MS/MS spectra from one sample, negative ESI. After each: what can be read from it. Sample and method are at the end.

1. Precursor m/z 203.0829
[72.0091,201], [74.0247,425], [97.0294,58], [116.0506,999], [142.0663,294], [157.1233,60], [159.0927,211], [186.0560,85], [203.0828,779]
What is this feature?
Neutral formula C11H12N2O2 ([M-H]-); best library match Tryptophan, SMILES NC(Cc1c[nH]c2ccccc12)C(=O)O. Class: Organoheterocyclic compounds > Indoles and derivatives. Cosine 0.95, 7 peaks. Energy setting: 27.5.
Peak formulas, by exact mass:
  72.0091 = C2H2NO2-
  74.0247 = C2H4NO2- glycinate
  116.0506 = C8H6N- from *c1c[nH]c2ccccc12
  142.0663 = C10H8N- (loss of CH3NO2)
  159.0927 = C10H11N2- (loss of CO2)
  186.0560 = C11H8NO2- (loss of NH3)
  203.0828 = C11H11N2O2- (precursor)

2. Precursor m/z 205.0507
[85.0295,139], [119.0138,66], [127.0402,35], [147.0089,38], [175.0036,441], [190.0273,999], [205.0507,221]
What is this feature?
Ion C11H9O4-, likely [M-H]- of C11H10O4; structure open. Estimated probability 0.99. Energy setting: 27.5.
Peak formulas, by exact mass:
  85.0295 = C4H5O2-
  190.0273 = C10H6O4-•
  205.0507 = C11H9O4- (precursor)

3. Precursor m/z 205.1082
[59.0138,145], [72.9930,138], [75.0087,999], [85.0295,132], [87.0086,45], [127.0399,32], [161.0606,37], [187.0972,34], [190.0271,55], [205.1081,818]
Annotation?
Ion C9H17O5-, likely [M-H]- of C9H18O5; structure open. Estimated probability 0.98. Energy setting: 27.5.
Possible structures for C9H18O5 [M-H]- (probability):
  CCCCCC(O)C(O)C(O)C(=O)O (in silico), p=8%
  2,3,4-trihydroxy-6,6-dimethylheptanoic acid, CC(C)(C)CC(O)C(O)C(O)C(=O)O, p=4%
  other, p=88%
Peak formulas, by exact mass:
  59.0138 = C2H3O2-
  72.9930 = C2HO3-
  75.0087 = C2H3O3-
  85.0295 = C4H5O2-
  87.0086 = C3H3O3-
  205.1081 = C9H17O5- (precursor)

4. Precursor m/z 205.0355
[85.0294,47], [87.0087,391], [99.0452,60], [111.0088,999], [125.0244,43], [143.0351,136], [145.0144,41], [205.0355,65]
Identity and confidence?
Ion C7H9O7-, likely [M-H]- of C7H10O7; structure open. Class: Carboxylic acids and derivatives. Estimated probability 1.00. Energy setting: 27.5.
Peak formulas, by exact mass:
  85.0294 = C4H5O2-
  87.0087 = C3H3O3-
  99.0452 = C5H7O2-
  111.0088 = C5H3O3- (loss of C2H6O4)
  125.0244 = C6H5O3- (loss of CH4O4)
  143.0351 = C6H7O4- (loss of CH2O3)
  145.0144 = C5H5O5- (loss of C2H4O2)
  205.0355 = C7H9O7- (precursor)

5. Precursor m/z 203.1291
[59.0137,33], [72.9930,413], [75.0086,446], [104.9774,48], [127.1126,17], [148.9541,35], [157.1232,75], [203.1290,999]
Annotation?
Ion formula C10H19O4-; adduct and structure open. Estimated probability 1.00. Energy setting: 27.5.
Peak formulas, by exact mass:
  59.0137 = C2H3O2-
  72.9930 = C2HO3-
  75.0086 = C2H3O3-
  157.1232 = C9H17O2- (loss of CH2O2)
  203.1290 = C10H19O4- (precursor)

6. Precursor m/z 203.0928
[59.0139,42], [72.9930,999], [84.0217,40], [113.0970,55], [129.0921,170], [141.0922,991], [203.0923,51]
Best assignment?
Ion formula C9H15O5-; adduct and structure open. Estimated probability 0.99. Energy setting: 27.5.
Peak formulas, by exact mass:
  59.0139 = C2H3O2-
  72.9930 = C2HO3-
  113.0970 = C7H13O- (loss of C2H2O4)
  129.0921 = C7H13O2- (loss of C2H2O3)
  141.0922 = C8H13O2- (loss of CH2O3)
  203.0923 = C9H15O5- (precursor)

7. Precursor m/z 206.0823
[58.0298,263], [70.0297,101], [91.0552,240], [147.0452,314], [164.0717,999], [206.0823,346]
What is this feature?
Putatively N-acetylphenylalanine (C11H13NO3, [M-H]-): CC(=O)NC(Cc1ccccc1)C(=O)O. Belongs to Organic acids and derivatives / Carboxylic acids and derivatives. Energy setting: 27.5.
Peak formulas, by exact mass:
  58.0298 = C2H4NO-
  70.0297 = C3H4NO-
  91.0552 = C7H7- from *Cc1ccccc1
  147.0452 = C9H7O2- from *C(Cc1ccccc1)C(=O)O
  164.0717 = C9H10NO2- (loss of C2H2O)
  206.0823 = C11H12NO3- (precursor)

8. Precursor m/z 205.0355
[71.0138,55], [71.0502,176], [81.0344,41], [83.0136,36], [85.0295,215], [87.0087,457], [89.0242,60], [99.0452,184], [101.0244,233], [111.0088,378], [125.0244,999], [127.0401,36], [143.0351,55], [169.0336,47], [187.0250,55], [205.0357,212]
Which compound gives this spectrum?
Formula C7H10O7, ion [M-H]-. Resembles 2-methylcitrate (CC(C(=O)O)C(O)(CC(=O)O)C(=O)O) but not peak for peak; possibly an isomer. Belongs to Organic acids and derivatives > Carboxylic acids and derivatives. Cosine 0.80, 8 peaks. Energy setting: 27.5.
Peak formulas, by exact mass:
  71.0502 = C4H7O-
  81.0344 = C5H5O-
  87.0087 = C3H3O3-
  99.0452 = C5H7O2-
  101.0244 = C4H5O3-
  125.0244 = C6H5O3- (loss of CH4O4)
  205.0357 = C7H9O7- (precursor)

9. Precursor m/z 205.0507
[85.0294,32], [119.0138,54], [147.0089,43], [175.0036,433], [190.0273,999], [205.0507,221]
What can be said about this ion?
Ion C11H9O4-, likely [M-H]- of C11H10O4; structure open. Estimated probability 0.99. Energy setting: 27.5.
Peak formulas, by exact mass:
  190.0273 = C10H6O4-•
  205.0507 = C11H9O4- (precursor)

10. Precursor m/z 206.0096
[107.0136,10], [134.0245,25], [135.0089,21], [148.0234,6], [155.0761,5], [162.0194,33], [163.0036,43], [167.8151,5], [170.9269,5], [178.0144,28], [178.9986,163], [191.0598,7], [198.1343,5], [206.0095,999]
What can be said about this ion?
Ion C9H4NO5-, likely [M-H]- of C9H5NO5; structure open. Estimated probability 0.95. Energy setting: 27.5.
Peak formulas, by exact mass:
  134.0245 = C7H4NO2- (loss of C2O3)
  206.0095 = C9H4NO5- (precursor)

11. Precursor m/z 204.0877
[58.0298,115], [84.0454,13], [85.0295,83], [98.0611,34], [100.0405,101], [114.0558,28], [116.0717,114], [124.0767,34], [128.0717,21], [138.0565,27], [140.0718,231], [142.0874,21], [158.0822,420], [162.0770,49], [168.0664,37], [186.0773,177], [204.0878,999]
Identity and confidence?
Tentative composition C8H14NO5-. Estimated probability 0.81. Energy setting: 27.5.
Peak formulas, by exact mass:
  58.0298 = C2H4NO-
  85.0295 = C4H5O2-
  98.0611 = C5H8NO-
  100.0405 = C4H6NO2-
  114.0558 = C5H8NO2- (loss of C3H6O3)
  116.0717 = C5H10NO2- (loss of C3H4O3)
  124.0767 = C7H10NO- (loss of CH4O4)
  128.0717 = C6H10NO2- (loss of C2H4O3)
  138.0565 = C7H8NO2- (loss of CH6O3)
  140.0718 = C7H10NO2- (loss of CH2O2 + H2O)
  142.0874 = C7H12NO2- (loss of CH2O3)
  158.0822 = C7H12NO3- (loss of CH2O2)
  162.0770 = C6H12NO4- (loss of C2H2O)
  168.0664 = C8H10NO3- (loss of 2 H2O)
  186.0773 = C8H12NO4- (loss of H2O)
  204.0878 = C8H14NO5- (precursor)

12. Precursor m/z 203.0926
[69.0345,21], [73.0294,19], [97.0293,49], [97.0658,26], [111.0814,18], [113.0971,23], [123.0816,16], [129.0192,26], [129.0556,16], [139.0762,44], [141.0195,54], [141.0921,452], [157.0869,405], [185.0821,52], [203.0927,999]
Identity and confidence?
Ion formula C9H15O5-; adduct and structure open. Estimated probability 1.00. Energy setting: 27.5.
Peak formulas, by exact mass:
  69.0345 = C4H5O-
  73.0294 = C3H5O2-
  97.0293 = C5H5O2-
  97.0658 = C6H9O-
  113.0971 = C7H13O- (loss of C2H2O4)
  129.0192 = C5H5O4- (loss of C4H10O)
  139.0762 = C8H11O2- (loss of CH2O2 + H2O)
  141.0195 = C6H5O4- (loss of C3H10O)
  141.0921 = C8H13O2- (loss of CH2O3)
  157.0869 = C8H13O3- (loss of CH2O2)
  185.0821 = C9H13O4- (loss of H2O)
  203.0927 = C9H15O5- (precursor)

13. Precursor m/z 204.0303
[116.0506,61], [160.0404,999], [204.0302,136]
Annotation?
Ion C10H6NO4-, likely [M-H]- of C10H7NO4; structure open. Estimated probability 0.96. Energy setting: 27.5.
Possible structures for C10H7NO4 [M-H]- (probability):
  xanthurenic acid, O=C(O)c1cc(O)c2cccc(O)c2n1, p=14%
  5-hydroxy-4-oxo-1H-quinoline-2-carboxylic acid, O=C(O)c1cc(=O)c2c(O)cccc2[nH]1, p=5%
  O=C(O)c1cc(=O)[nH]c2c(O)cccc12, p=3%
  other, p=78%
Peak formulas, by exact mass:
  116.0506 = C8H6N- (loss of C2O4)
  160.0404 = C9H6NO2- (loss of CO2)
  204.0302 = C10H6NO4- (precursor)

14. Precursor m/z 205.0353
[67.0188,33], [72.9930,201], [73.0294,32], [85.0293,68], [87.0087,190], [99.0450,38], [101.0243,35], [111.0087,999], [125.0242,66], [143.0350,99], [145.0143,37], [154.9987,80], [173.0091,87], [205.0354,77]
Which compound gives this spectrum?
Ion C7H9O7-, likely [M-H]- of C7H10O7; structure open. Class: Carboxylic acids and derivatives. Estimated probability 0.98. Energy setting: 27.5.
Peak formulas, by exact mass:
  72.9930 = C2HO3-
  85.0293 = C4H5O2-
  87.0087 = C3H3O3-
  111.0087 = C5H3O3- (loss of C2H6O4)
  125.0242 = C6H5O3- (loss of CH4O4)
  143.0350 = C6H7O4- (loss of CH2O3)
  173.0091 = C6H5O6- (loss of CH4O)
  205.0354 = C7H9O7- (precursor)

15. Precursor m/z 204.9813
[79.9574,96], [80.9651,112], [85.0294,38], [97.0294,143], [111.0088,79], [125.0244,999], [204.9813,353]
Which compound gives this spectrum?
Ion C6H5O6S-, likely [M-H]- of C6H6O6S; structure open. Class: Organic sulfuric acids and derivatives. Estimated probability 0.95. Energy setting: 27.5.
Possible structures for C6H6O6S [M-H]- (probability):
  Pyrogallol-2-O-sulfate, O=S(=O)(O)Oc1c(O)cccc1O, p=6%
  4-hydroxycatechol sulfate, O=S(=O)(O)Oc1cc(O)ccc1O, p=6%
  Pyrogallol-1-O-sulphate, O=S(=O)(O)Oc1cccc(O)c1O, p=4%
  (3,4-dihydroxyphenyl) hydrogen sulfate, O=S(=O)(O)Oc1ccc(O)c(O)c1 (in silico), p=4%
  other, p=80%
Peak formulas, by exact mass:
  80.9651 = HO3S-
  97.0294 = C5H5O2-
  111.0088 = C5H3O3- (loss of CH2O3S)
  125.0244 = C6H5O3- (loss of SO3)
  204.9813 = C6H5O6S- (precursor)

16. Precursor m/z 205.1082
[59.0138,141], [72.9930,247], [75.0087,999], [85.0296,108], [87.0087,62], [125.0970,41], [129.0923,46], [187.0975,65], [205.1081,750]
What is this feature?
Ion C9H17O5-, likely [M-H]- of C9H18O5; structure open. Estimated probability 0.98. Energy setting: 27.5.
Possible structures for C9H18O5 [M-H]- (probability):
  CCCCCC(O)C(O)C(O)C(=O)O (in silico), p=8%
  2,3,4-trihydroxy-6,6-dimethylheptanoic acid, CC(C)(C)CC(O)C(O)C(O)C(=O)O, p=4%
  other, p=88%
Peak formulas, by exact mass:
  59.0138 = C2H3O2-
  72.9930 = C2HO3-
  75.0087 = C2H3O3-
  85.0296 = C4H5O2-
  87.0087 = C3H3O3-
  125.0970 = C8H13O- (loss of CH4O4)
  129.0923 = C7H13O2- (loss of C2H4O3)
  187.0975 = C9H15O4- (loss of H2O)
  205.1081 = C9H17O5- (precursor)

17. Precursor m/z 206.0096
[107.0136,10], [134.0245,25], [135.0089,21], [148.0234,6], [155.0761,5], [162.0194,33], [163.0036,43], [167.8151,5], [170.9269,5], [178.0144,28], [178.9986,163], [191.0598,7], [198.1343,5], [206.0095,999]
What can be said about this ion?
Ion C9H4NO5-, likely [M-H]- of C9H5NO5; structure open. Estimated probability 0.95. Energy setting: 27.5.
Peak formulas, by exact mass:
  134.0245 = C7H4NO2- (loss of C2O3)
  206.0095 = C9H4NO5- (precursor)

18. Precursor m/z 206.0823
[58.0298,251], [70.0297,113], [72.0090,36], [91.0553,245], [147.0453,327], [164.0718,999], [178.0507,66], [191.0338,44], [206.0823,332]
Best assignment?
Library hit: N-acetylphenylalanine; C11H13NO3; [M-H]-; CC(=O)NC(Cc1ccccc1)C(=O)O. Class: Organic acids and derivatives / Carboxylic acids and derivatives. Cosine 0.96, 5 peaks. Energy setting: 27.5.
Peak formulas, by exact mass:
  58.0298 = C2H4NO-
  70.0297 = C3H4NO-
  91.0553 = C7H7- from *Cc1ccccc1
  147.0453 = C9H7O2- from *C(Cc1ccccc1)C(=O)O
  164.0718 = C9H10NO2- (loss of C2H2O)
  206.0823 = C11H12NO3- (precursor)

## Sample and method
Organism listed for the study: Coptis chinensis
Mass spectrometer: Q Exactive
Data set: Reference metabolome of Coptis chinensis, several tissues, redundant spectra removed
